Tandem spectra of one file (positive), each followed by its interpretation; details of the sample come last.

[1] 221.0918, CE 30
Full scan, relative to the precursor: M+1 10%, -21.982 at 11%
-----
130.0651; 10 C9H8N+ (C2H5NO3 lost)
157.0760; 8 C10H9N2+ (CH2O2 + H2O lost)
158.0599; 20 C10H8NO+ (CH5NO2 lost)
174.1122; 8
175.0864; 100 C10H11N2O+ (CH2O2 lost)
176.0735; 8
176.0901; 14
203.0814; 9 C11H11N2O2+ (H2O lost)
204.0654; 8 C11H10NO3+ (NH3 lost)
221.0920; 29 C11H13N2O3+ precursor
-----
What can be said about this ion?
C11H13N2O3+; most likely C11H12N2O3 as [M+H]+. No structure assigned. Elutes at 6.3 min.
Possible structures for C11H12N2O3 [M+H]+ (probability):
- Oxindolylalanine, NC(CC1C(=O)Nc2ccccc21)C(=O)O (0.32)
- other (0.68)

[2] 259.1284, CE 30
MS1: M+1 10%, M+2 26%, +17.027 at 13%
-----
84.0813; 100 C5H10N+
86.0970; 64 C5H12N+
115.0868; 34 C5H11N2O+
130.0863; 30 C6H12NO2+
140.0163; 40
147.1127; 81 C6H15N2O2+
197.1646; 29
211.0751; 63
213.1231; 70 C10H17N2O3+ (CH2O2 lost)
259.1288; 48 C11H19N2O5+ precursor
-----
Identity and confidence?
C11H19N2O5+; most likely C11H18N2O5 as [M+H]+. No structure assigned. Likely class: Carboxylic acids and derivatives. Elutes at 6.3 min.

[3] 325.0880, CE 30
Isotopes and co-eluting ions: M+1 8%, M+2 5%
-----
122.0271; 19 C3H8NO2S+
151.9833; 15 C3H6NO2S2+
158.0633; 21 C7H12NOS+
194.1085; 22
195.1125; 13 C10H15N2O2+
204.0686; 100 C8H14NO3S+
205.0722; 10
206.0842; 22 C8H16NO3S+
238.1182; 12
241.0307; 22 C6H13N2O4S2+ (C5H8O lost)
-----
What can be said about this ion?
C11H21N2O5S2+; most likely C11H20N2O5S2 as [M+H]+. No structure assigned. Elutes at 6.3 min.
Possible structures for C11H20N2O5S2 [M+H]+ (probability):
- CCCCC(=O)NC(CSSCC(N)C(=O)O)C(=O)O (in silico) (0.22)
- other (0.78)

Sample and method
Organism or sample type: Mus musculus gut microbiota
Instrument: Thermo Q Exactive Orbitrap
Study design: Fecal microbiota from mice were cultured anaerobically with 13C-labelled inulin or 13C-cellulose to trace fiber-derived metabolites. The design pairs each mouse sample across the two fibers, and the culture medium was analysed by stable isotope-resolved metabolomics.
This injection: dose: 4 g/L; treatment: 13C-inulin; method: HILIC positive mode; time: 24 h; material: culture medium of fecal microbiota
Title: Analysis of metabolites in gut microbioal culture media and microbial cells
